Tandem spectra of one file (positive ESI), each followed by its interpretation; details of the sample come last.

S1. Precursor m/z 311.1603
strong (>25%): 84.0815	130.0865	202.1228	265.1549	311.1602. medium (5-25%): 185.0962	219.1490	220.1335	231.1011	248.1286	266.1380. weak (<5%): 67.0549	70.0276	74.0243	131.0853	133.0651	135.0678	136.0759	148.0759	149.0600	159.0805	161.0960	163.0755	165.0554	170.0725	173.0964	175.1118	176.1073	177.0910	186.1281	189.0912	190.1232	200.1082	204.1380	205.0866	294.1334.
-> Likely formula C15H22N2O5 ([M+H]+, ion C15H23N2O5+). (p = 0.99). Energy setting: 27.5.
Annotated peaks: m/z 67.0549 C5H7+; m/z 84.0815 C5H10N+; m/z 130.0865 C6H12NO2+ (loss of C9H11NO3); m/z 159.0805 C11H11O+ (loss of C4H12N2O4); m/z 176.1073 C11H14NO+ (loss of C4H9NO4); m/z 185.0962 C13H13O+ (loss of C2H10N2O4); m/z 186.1281 C13H16N+ (loss of C2H7NO5); m/z 190.1232 C12H16NO+ (loss of C3H7NO4); m/z 202.1228 C13H16NO+ (loss of C2H7NO4); m/z 204.1380 C13H18NO+ (loss of C2H5NO4); m/z 219.1490 C13H19N2O+ (loss of C2H4O4); m/z 220.1335 C13H18NO2+ (loss of C2H5NO3); m/z 248.1286 C14H18NO3+ (loss of CH5NO2); m/z 265.1549 C14H21N2O3+ (loss of CH2O2); m/z 311.1602 precursor

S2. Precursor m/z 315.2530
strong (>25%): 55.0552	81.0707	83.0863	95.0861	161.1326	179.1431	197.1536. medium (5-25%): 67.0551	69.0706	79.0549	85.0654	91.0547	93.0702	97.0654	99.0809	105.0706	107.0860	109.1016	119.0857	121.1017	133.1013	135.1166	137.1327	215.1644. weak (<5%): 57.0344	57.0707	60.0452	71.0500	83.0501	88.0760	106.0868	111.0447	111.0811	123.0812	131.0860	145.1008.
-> Likely formula C18H34O4 ([M+H]+, ion C18H35O4+). (p = 0.92). Energy setting: 27.5.
Annotated peaks: m/z 55.0552 C4H7+; m/z 67.0551 C5H7+; m/z 69.0706 C5H9+; m/z 79.0549 C6H7+; m/z 81.0707 C6H9+; m/z 83.0863 C6H11+; m/z 85.0654 C5H9O+; m/z 91.0547 C7H7+; m/z 93.0702 C7H9+; m/z 95.0861 C7H11+; m/z 97.0654 C6H9O+; m/z 99.0809 C6H11O+; m/z 105.0706 C8H9+; m/z 107.0860 C8H11+; m/z 109.1016 C8H13+; m/z 111.0447 C6H7O2+; m/z 119.0857 C9H11+ (loss of C9H24O4); m/z 121.1017 C9H13+ (loss of C9H22O4); m/z 131.0860 C10H11+ (loss of C8H24O4); m/z 133.1013 C10H13+ (loss of C8H22O4); m/z 135.1166 C10H15+ (loss of C8H20O4); m/z 137.1327 C10H17+ (loss of C8H18O4); m/z 161.1326 C12H17+ (loss of C6H18O4); m/z 197.1536 C12H21O2+ (loss of C6H14O2); m/z 215.1644 C12H23O3+ (loss of C6H12O)

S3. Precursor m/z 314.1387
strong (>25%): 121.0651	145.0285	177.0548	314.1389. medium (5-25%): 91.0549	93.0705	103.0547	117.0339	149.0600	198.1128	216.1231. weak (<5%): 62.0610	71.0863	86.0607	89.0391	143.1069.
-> feruloyltyramine, C18H19NO4, [M+H]+, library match (level 2). SMILES COc1cc(C=CC(=O)NCCc2ccc(O)cc2)ccc1O. Belongs to Benzenoids > Phenols. Energy setting: 27.5.
Annotated peaks: m/z 89.0391 C7H5+; m/z 91.0549 C7H7+ benzyl/tropylium; m/z 93.0705 C7H9+; m/z 103.0547 C8H7+; m/z 117.0339 C8H5O+ (loss of C10H15NO3); m/z 121.0651 C8H9O+ (*CCc1ccc(O)cc1); m/z 145.0285 C9H5O2+ (loss of C9H15NO2); m/z 149.0600 C9H9O2+ (*C=Cc1ccc(O)c(OC)c1); m/z 177.0548 C10H9O3+ feruloyl acylium; m/z 314.1389 precursor

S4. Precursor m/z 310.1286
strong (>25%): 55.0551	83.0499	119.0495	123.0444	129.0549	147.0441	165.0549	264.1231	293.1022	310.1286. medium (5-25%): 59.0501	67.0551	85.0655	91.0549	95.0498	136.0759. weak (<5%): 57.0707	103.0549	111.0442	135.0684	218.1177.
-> Ion formula C15H20NO6+; adduct and structure open. (p = 1.00). Energy setting: 27.5.
Annotated peaks: m/z 55.0551 C4H7+; m/z 57.0707 C4H9+; m/z 59.0501 C3H7O+; m/z 67.0551 C5H7+; m/z 83.0499 C5H7O+; m/z 85.0655 C5H9O+; m/z 91.0549 C7H7+; m/z 95.0498 C6H7O+; m/z 119.0495 C8H7O+ (loss of C7H13NO5); m/z 123.0444 C7H7O2+ (loss of C8H13NO4); m/z 129.0549 C6H9O3+ (loss of C9H11NO3); m/z 136.0759 C8H10NO+ (loss of C7H10O5); m/z 147.0441 C9H7O2+ (loss of C6H13NO4); m/z 165.0549 C9H9O3+ (loss of C6H11NO3); m/z 264.1231 C14H18NO4+ (loss of CH2O2); m/z 293.1022 C15H17O6+ (loss of NH3); m/z 310.1286 precursor

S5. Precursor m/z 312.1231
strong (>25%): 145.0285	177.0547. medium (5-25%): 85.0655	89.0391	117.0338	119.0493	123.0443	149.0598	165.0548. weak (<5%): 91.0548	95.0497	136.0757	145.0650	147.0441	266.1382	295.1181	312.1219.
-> Ion formula C18H18NO4+; adduct and structure open. (p = 1.00). Energy setting: 27.5.
Annotated peaks: m/z 85.0655 C5H9O+; m/z 89.0391 C7H5+; m/z 117.0338 C8H5O+ (loss of C10H13NO3); m/z 119.0493 C8H7O+ (loss of C10H11NO3); m/z 123.0443 C7H7O2+ (loss of C11H11NO2); m/z 145.0285 C9H5O2+ (loss of C9H13NO2); m/z 145.0650 C10H9O+ (loss of C8H9NO3); m/z 149.0598 C9H9O2+ (loss of C9H9NO2); m/z 165.0548 C9H9O3+ (loss of C9H9NO); m/z 177.0547 C10H9O3+ (loss of C8H9NO); m/z 312.1219 precursor

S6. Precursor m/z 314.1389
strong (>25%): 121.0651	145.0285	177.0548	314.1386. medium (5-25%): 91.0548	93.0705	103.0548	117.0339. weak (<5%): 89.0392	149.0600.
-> Neutral formula C18H19NO4 ([M+H]+); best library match feruloyltyramine, SMILES COc1cc(C=CC(=O)NCCc2ccc(O)cc2)ccc1O. Compound class: Benzenoids > Phenols. Energy setting: 27.5.
Annotated peaks: m/z 89.0392 C7H5+; m/z 91.0548 C7H7+ benzyl/tropylium; m/z 93.0705 C7H9+; m/z 103.0548 C8H7+; m/z 117.0339 C8H5O+ (loss of C10H15NO3); m/z 121.0651 C8H9O+ (*CCc1ccc(O)cc1); m/z 145.0285 C9H5O2+ (loss of C9H15NO2); m/z 149.0600 C9H9O2+ (*C=Cc1ccc(O)c(OC)c1); m/z 177.0548 C10H9O3+ feruloyl acylium; m/z 314.1386 precursor

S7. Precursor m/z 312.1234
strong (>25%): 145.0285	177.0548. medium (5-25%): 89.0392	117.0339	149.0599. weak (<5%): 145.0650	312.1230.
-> Ion formula C18H18NO4+; adduct and structure open. (p = 1.00). Energy setting: 27.5.
Annotated peaks: m/z 89.0392 C7H5+; m/z 117.0339 C8H5O+ (loss of C10H13NO3); m/z 145.0285 C9H5O2+ (loss of C9H13NO2); m/z 149.0599 C9H9O2+ (loss of C9H9NO2); m/z 177.0548 C10H9O3+ (loss of C8H9NO); m/z 312.1230 precursor

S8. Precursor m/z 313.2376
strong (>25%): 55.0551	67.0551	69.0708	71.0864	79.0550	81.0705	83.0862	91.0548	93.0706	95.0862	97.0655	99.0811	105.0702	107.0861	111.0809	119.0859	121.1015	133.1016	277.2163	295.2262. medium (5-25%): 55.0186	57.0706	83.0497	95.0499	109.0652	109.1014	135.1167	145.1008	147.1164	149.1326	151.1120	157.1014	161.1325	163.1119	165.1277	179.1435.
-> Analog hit: FA 18:2;O3 | [M+H-H2O]+ | delta +2.0157 | +H2. Ion formula C18H33O4+. Most simply two more hydrogens (a reduced form), position undetermined. The formula is firmer than the structure. Energy setting: 27.5.
Annotated peaks: m/z 55.0551 C4H7+; m/z 57.0706 C4H9+; m/z 67.0551 C5H7+; m/z 69.0708 C5H9+; m/z 71.0864 C5H11+; m/z 79.0550 C6H7+; m/z 81.0705 C6H9+; m/z 83.0497 C5H7O+; m/z 83.0862 C6H11+; m/z 91.0548 C7H7+; m/z 93.0706 C7H9+; m/z 95.0499 C6H7O+; m/z 95.0862 C7H11+; m/z 97.0655 C6H9O+; m/z 99.0811 C6H11O+; m/z 105.0702 C8H9+; m/z 107.0861 C8H11+; m/z 109.0652 C7H9O+; m/z 109.1014 C8H13+; m/z 111.0809 C7H11O+; m/z 119.0859 C9H11+ (loss of C9H22O4); m/z 121.1015 C9H13+ (loss of C9H20O4); m/z 133.1016 C10H13+ (loss of C8H20O4); m/z 135.1167 C10H15+ (loss of C8H18O4); m/z 145.1008 C11H13+ (loss of C7H20O4); m/z 147.1164 C11H15+ (loss of C7H18O4); m/z 149.1326 C11H17+ (loss of C7H16O4); m/z 151.1120 C10H15O+ (loss of C8H18O3); m/z 161.1325 C12H17+ (loss of C6H16O4); m/z 163.1119 C11H15O+ (loss of C7H18O3); m/z 165.1277 C11H17O+ (loss of C7H16O3); m/z 179.1435 C12H19O+ (loss of C6H14O3); m/z 277.2163 C18H29O2+ (loss of 2 H2O)

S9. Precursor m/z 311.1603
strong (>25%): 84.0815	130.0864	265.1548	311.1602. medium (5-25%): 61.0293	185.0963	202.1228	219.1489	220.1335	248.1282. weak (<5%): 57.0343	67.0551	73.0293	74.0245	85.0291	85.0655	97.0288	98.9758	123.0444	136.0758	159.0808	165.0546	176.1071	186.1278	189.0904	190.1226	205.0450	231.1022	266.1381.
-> Likely formula C15H22N2O5 ([M+H]+, ion C15H23N2O5+). Class: Carboxylic acids and derivatives. (p = 0.99). Energy setting: 27.5.
Annotated peaks: m/z 61.0293 C2H5O2+; m/z 74.0245 C2H4NO2+; m/z 84.0815 C5H10N+; m/z 130.0864 C6H12NO2+ (loss of C9H11NO3); m/z 185.0963 C13H13O+ (loss of C2H10N2O4); m/z 202.1228 C13H16NO+ (loss of C2H7NO4); m/z 219.1489 C13H19N2O+ (loss of C2H4O4); m/z 220.1335 C13H18NO2+ (loss of C2H5NO3); m/z 248.1282 C14H18NO3+ (loss of CH5NO2); m/z 265.1548 C14H21N2O3+ (loss of CH2O2); m/z 311.1602 precursor

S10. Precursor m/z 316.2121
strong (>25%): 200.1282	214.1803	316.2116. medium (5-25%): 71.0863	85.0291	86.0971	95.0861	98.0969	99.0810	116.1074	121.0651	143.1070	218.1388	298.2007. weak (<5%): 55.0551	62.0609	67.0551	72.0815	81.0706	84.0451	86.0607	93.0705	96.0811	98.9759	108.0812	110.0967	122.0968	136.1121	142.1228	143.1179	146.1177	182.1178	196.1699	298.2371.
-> Likely formula C16H29NO5 ([M+H]+, ion C16H30NO5+). (p = 0.82). Energy setting: 27.5.
Annotated peaks: m/z 71.0863 C5H11+; m/z 85.0291 C4H5O2+; m/z 86.0971 C5H12N+; m/z 93.0705 C7H9+; m/z 95.0861 C7H11+; m/z 98.0969 C6H12N+; m/z 99.0810 C6H11O+; m/z 116.1074 C6H14NO+; m/z 121.0651 C8H9O+ (loss of C8H21NO4); m/z 122.0968 C8H12N+ (loss of C8H18O5); m/z 143.1070 C8H15O2+ (loss of C8H15NO3); m/z 146.1177 C7H16NO2+ (loss of C9H14O3); m/z 200.1282 C10H18NO3+ (loss of C6H12O2); m/z 214.1803 C12H24NO2+ (loss of C4H6O3); m/z 218.1388 C10H20NO4+ (loss of C6H10O); m/z 316.2116 precursor

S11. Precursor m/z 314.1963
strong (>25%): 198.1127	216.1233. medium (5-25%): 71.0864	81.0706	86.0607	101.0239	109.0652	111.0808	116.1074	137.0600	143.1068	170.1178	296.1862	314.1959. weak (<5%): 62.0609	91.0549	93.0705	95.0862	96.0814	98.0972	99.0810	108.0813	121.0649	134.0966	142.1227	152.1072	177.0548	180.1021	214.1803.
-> Ion formula C16H28NO5+; adduct and structure open. (p = 0.99). Energy setting: 27.5.
Annotated peaks: m/z 62.0609 C2H8NO+; m/z 71.0864 C5H11+; m/z 81.0706 C6H9+; m/z 86.0607 C4H8NO+; m/z 99.0810 C6H11O+; m/z 101.0239 C4H5O3+; m/z 109.0652 C7H9O+; m/z 111.0808 C7H11O+; m/z 116.1074 C6H14NO+ (loss of C10H14O4); m/z 137.0600 C8H9O2+ (loss of C8H19NO3); m/z 143.1068 C8H15O2+ (loss of C8H13NO3); m/z 170.1178 C9H16NO2+ (loss of C7H12O3); m/z 198.1127 C10H16NO3+ (loss of C6H12O2); m/z 216.1233 C10H18NO4+ (loss of C6H10O); m/z 296.1862 C16H26NO4+ (loss of H2O); m/z 314.1959 precursor

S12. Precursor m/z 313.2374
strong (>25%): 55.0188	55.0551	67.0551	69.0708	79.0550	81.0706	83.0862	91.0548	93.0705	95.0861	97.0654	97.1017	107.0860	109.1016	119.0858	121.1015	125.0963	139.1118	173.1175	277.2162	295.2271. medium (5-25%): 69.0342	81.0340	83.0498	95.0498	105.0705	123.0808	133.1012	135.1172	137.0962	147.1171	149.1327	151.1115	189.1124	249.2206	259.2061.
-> Ion formula C18H33O4+; adduct and structure open. (p = 1.00). Energy setting: 27.5.
Annotated peaks: m/z 55.0188 C3H3O+; m/z 55.0551 C4H7+; m/z 67.0551 C5H7+; m/z 69.0342 C4H5O+; m/z 69.0708 C5H9+; m/z 79.0550 C6H7+; m/z 81.0340 C5H5O+; m/z 81.0706 C6H9+; m/z 83.0498 C5H7O+; m/z 83.0862 C6H11+; m/z 91.0548 C7H7+; m/z 93.0705 C7H9+; m/z 95.0498 C6H7O+; m/z 95.0861 C7H11+; m/z 97.0654 C6H9O+; m/z 97.1017 C7H13+; m/z 105.0705 C8H9+; m/z 107.0860 C8H11+; m/z 109.1016 C8H13+; m/z 119.0858 C9H11+ (loss of C9H22O4); m/z 121.1015 C9H13+ (loss of C9H20O4); m/z 123.0808 C8H11O+ (loss of C10H22O3); m/z 125.0963 C8H13O+ (loss of C10H20O3); m/z 133.1012 C10H13+ (loss of C8H20O4); m/z 135.1172 C10H15+ (loss of C8H18O4); m/z 137.0962 C9H13O+ (loss of C9H20O3); m/z 139.1118 C9H15O+ (loss of C9H18O3); m/z 147.1171 C11H15+ (loss of C7H18O4); m/z 149.1327 C11H17+ (loss of C7H16O4); m/z 151.1115 C10H15O+ (loss of C8H18O3); m/z 173.1175 C9H17O3+ (loss of C9H16O); m/z 189.1124 C9H17O4+ (loss of C9H16); m/z 259.2061 C18H27O+ (loss of 3 H2O); m/z 277.2162 C18H29O2+ (loss of 2 H2O); m/z 295.2271 C18H31O3+ (loss of H2O)

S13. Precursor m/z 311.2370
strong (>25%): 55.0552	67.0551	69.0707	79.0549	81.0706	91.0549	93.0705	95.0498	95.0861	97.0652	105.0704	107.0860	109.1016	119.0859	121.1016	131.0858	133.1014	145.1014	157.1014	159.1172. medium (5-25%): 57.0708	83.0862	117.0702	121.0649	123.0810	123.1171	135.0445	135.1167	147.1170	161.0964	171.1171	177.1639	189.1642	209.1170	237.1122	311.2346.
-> Ion formula C22H31O+; adduct and structure open. (p = 0.99). Energy setting: 27.5.
Annotated peaks: m/z 55.0552 C4H7+; m/z 57.0708 C4H9+; m/z 67.0551 C5H7+; m/z 69.0707 C5H9+; m/z 79.0549 C6H7+; m/z 81.0706 C6H9+; m/z 83.0862 C6H11+; m/z 91.0549 C7H7+; m/z 93.0705 C7H9+; m/z 95.0498 C6H7O+; m/z 95.0861 C7H11+; m/z 97.0652 C6H9O+; m/z 105.0704 C8H9+; m/z 107.0860 C8H11+; m/z 109.1016 C8H13+; m/z 117.0702 C9H9+ (loss of C13H22O); m/z 119.0859 C9H11+ (loss of C13H20O); m/z 121.0649 C8H9O+ (loss of C14H22); m/z 121.1016 C9H13+ (loss of C13H18O); m/z 123.0810 C8H11O+ (loss of C14H20); m/z 123.1171 C9H15+ (loss of C13H16O); m/z 131.0858 C10H11+ (loss of C12H20O); m/z 133.1014 C10H13+ (loss of C12H18O); m/z 135.1167 C10H15+ (loss of C12H16O); m/z 145.1014 C11H13+ (loss of C11H18O); m/z 147.1170 C11H15+ (loss of C11H16O); m/z 157.1014 C12H13+ (loss of C10H18O); m/z 159.1172 C12H15+ (loss of C10H16O); m/z 161.0964 C11H13O+ (loss of C11H18); m/z 171.1171 C13H15+ (loss of C9H16O); m/z 177.1639 C13H21+ (loss of C9H10O); m/z 189.1642 C14H21+ (loss of C8H10O); m/z 311.2346 precursor
Chance of each structure: Desogestrel, C#CC1(O)CCC2C3CCC4=CCCCC4C3C(=C)CC21CC as [M+H]+ 0.07; CC(C=CC=C(C)C1=CC2=C(C)CCCC2(C)CCC1)=CC=O as [M+H]+ 0.07; CC(C=CC=C(C)C1=CC2=C(CCC1)CCCC2(C)C)=CC=O as [M+H]+ 0.06; CC12Cc3cocc3CC1CCC1C2CCC2(C)C1CCC2(C)O as [M+H-H2O]+ 0.04; something else 0.76

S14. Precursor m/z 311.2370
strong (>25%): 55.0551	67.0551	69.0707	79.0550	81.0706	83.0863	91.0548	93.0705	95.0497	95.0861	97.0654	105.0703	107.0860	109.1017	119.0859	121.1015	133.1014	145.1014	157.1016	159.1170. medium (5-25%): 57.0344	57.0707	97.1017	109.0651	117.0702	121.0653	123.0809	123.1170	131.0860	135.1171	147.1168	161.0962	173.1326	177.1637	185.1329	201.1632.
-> Ion formula C22H31O+; adduct and structure open. (p = 0.99). Energy setting: 27.5.
Annotated peaks: m/z 55.0551 C4H7+; m/z 57.0344 C3H5O+; m/z 57.0707 C4H9+; m/z 67.0551 C5H7+; m/z 69.0707 C5H9+; m/z 79.0550 C6H7+; m/z 81.0706 C6H9+; m/z 83.0863 C6H11+; m/z 91.0548 C7H7+; m/z 93.0705 C7H9+; m/z 95.0497 C6H7O+; m/z 95.0861 C7H11+; m/z 97.0654 C6H9O+; m/z 97.1017 C7H13+; m/z 105.0703 C8H9+; m/z 107.0860 C8H11+; m/z 109.0651 C7H9O+; m/z 109.1017 C8H13+; m/z 117.0702 C9H9+ (loss of C13H22O); m/z 119.0859 C9H11+ (loss of C13H20O); m/z 121.0653 C8H9O+ (loss of C14H22); m/z 121.1015 C9H13+ (loss of C13H18O); m/z 123.0809 C8H11O+ (loss of C14H20); m/z 123.1170 C9H15+ (loss of C13H16O); m/z 131.0860 C10H11+ (loss of C12H20O); m/z 133.1014 C10H13+ (loss of C12H18O); m/z 135.1171 C10H15+ (loss of C12H16O); m/z 145.1014 C11H13+ (loss of C11H18O); m/z 147.1168 C11H15+ (loss of C11H16O); m/z 157.1016 C12H13+ (loss of C10H18O); m/z 159.1170 C12H15+ (loss of C10H16O); m/z 161.0962 C11H13O+ (loss of C11H18); m/z 173.1326 C13H17+ (loss of C9H14O); m/z 177.1637 C13H21+ (loss of C9H10O); m/z 185.1329 C14H17+ (loss of C8H14O)
Chance of each structure: Desogestrel, C#CC1(O)CCC2C3CCC4=CCCCC4C3C(=C)CC21CC as [M+H]+ 0.07; CC(C=CC=C(C)C1=CC2=C(C)CCCC2(C)CCC1)=CC=O as [M+H]+ 0.07; CC(C=CC=C(C)C1=CC2=C(CCC1)CCCC2(C)C)=CC=O as [M+H]+ 0.06; CC12Cc3cocc3CC1CCC1C2CCC2(C)C1CCC2(C)O as [M+H-H2O]+ 0.04; something else 0.76

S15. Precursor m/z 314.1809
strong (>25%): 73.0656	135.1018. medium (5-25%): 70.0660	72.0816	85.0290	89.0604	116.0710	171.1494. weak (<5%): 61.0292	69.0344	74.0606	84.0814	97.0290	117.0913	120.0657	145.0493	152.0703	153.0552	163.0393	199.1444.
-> Likely formula C12H24O8 ([M+NH4]+, ion C12H28NO8+). Class: Organooxygen compounds. (p = 0.99). Energy setting: 27.5.
Annotated peaks: m/z 73.0656 C4H9O+; m/z 85.0290 C4H5O2+; m/z 89.0604 C4H9O2+; m/z 97.0290 C5H5O2+; m/z 117.0913 C6H13O2+ (loss of C6H15NO6); m/z 135.1018 C6H15O3+ (loss of C6H13NO5); m/z 152.0703 C8H10NO2+ (loss of C4H18O6)

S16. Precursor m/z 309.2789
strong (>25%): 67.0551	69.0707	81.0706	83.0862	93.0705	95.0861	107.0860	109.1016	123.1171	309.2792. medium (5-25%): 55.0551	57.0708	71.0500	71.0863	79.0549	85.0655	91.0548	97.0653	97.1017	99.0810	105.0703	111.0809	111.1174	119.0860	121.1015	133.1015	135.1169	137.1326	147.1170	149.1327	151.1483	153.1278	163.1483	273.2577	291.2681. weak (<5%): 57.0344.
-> Ion formula C20H37O2+; adduct and structure open. Class: Fatty Acyls. (p = 1.00). Energy setting: 27.5.
Annotated peaks: m/z 55.0551 C4H7+; m/z 57.0344 C3H5O+; m/z 57.0708 C4H9+; m/z 67.0551 C5H7+; m/z 69.0707 C5H9+; m/z 71.0500 C4H7O+; m/z 71.0863 C5H11+; m/z 79.0549 C6H7+; m/z 81.0706 C6H9+; m/z 83.0862 C6H11+; m/z 85.0655 C5H9O+; m/z 91.0548 C7H7+; m/z 93.0705 C7H9+; m/z 95.0861 C7H11+; m/z 97.0653 C6H9O+; m/z 97.1017 C7H13+; m/z 99.0810 C6H11O+; m/z 105.0703 C8H9+; m/z 107.0860 C8H11+; m/z 109.1016 C8H13+; m/z 111.0809 C7H11O+ (loss of C13H26O); m/z 111.1174 C8H15+ (loss of C12H22O2); m/z 119.0860 C9H11+ (loss of C11H26O2); m/z 121.1015 C9H13+ (loss of C11H24O2); m/z 123.1171 C9H15+ (loss of C11H22O2); m/z 133.1015 C10H13+ (loss of C10H24O2); m/z 135.1169 C10H15+ (loss of C10H22O2); m/z 137.1326 C10H17+ (loss of C10H20O2); m/z 147.1170 C11H15+ (loss of C9H22O2); m/z 149.1327 C11H17+ (loss of C9H20O2); m/z 151.1483 C11H19+ (loss of C9H18O2); m/z 153.1278 C10H17O+ (loss of C10H20O); m/z 163.1483 C12H19+ (loss of C8H18O2); m/z 273.2577 C20H33+ (loss of 2 H2O); m/z 291.2681 C20H35O+ (loss of H2O); m/z 309.2792 precursor

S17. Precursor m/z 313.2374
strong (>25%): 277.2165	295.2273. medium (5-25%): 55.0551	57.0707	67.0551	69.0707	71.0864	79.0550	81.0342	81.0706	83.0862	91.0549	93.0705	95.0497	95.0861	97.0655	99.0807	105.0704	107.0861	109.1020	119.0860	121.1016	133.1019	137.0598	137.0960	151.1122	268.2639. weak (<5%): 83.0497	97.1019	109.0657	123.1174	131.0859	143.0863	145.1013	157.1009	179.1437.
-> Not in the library, but it fragments like FA 18:3;O offset by +18.0106 = +H2O. That gives C18H33O4+. The link is tentative. Energy setting: 27.5.
Annotated peaks: m/z 55.0551 C4H7+; m/z 57.0707 C4H9+; m/z 67.0551 C5H7+; m/z 69.0707 C5H9+; m/z 71.0864 C5H11+; m/z 79.0550 C6H7+; m/z 81.0342 C5H5O+; m/z 81.0706 C6H9+; m/z 83.0497 C5H7O+; m/z 83.0862 C6H11+; m/z 91.0549 C7H7+; m/z 93.0705 C7H9+; m/z 95.0497 C6H7O+; m/z 95.0861 C7H11+; m/z 97.0655 C6H9O+; m/z 97.1019 C7H13+; m/z 99.0807 C6H11O+; m/z 105.0704 C8H9+; m/z 107.0861 C8H11+; m/z 109.0657 C7H9O+; m/z 109.1020 C8H13+; m/z 119.0860 C9H11+ (loss of C9H22O4); m/z 121.1016 C9H13+ (loss of C9H20O4); m/z 123.1174 C9H15+ (loss of C9H18O4); m/z 131.0859 C10H11+ (loss of C8H22O4); m/z 133.1019 C10H13+ (loss of C8H20O4); m/z 137.0960 C9H13O+ (loss of C9H20O3); m/z 151.1122 C10H15O+ (loss of C8H18O3); m/z 157.1009 C12H13+ (loss of C6H20O4); m/z 179.1437 C12H19O+ (loss of C6H14O3); m/z 277.2165 C18H29O2+ (loss of 2 H2O); m/z 295.2273 C18H31O3+ (loss of H2O)

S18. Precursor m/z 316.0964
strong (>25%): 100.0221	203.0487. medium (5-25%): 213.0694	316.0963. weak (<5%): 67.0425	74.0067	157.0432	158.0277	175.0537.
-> Likely formula C12H17N3O5S ([M+H]+, ion C12H18N3O5S+). Class: Carboxylic acids and derivatives. (p = 0.95). Energy setting: 27.5.
Annotated peaks: m/z 100.0221 C4H6NS+; m/z 203.0487 C7H11N2O3S+ (loss of C5H7NO2); m/z 213.0694 C9H13N2O2S+ (loss of C3H5NO3); m/z 316.0963 precursor

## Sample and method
Study organism: Solanum nigrum
Mass spectrometer: Q Exactive
Data set: Reference metabolome of Solanum nigrum, several tissues, redundant spectra removed
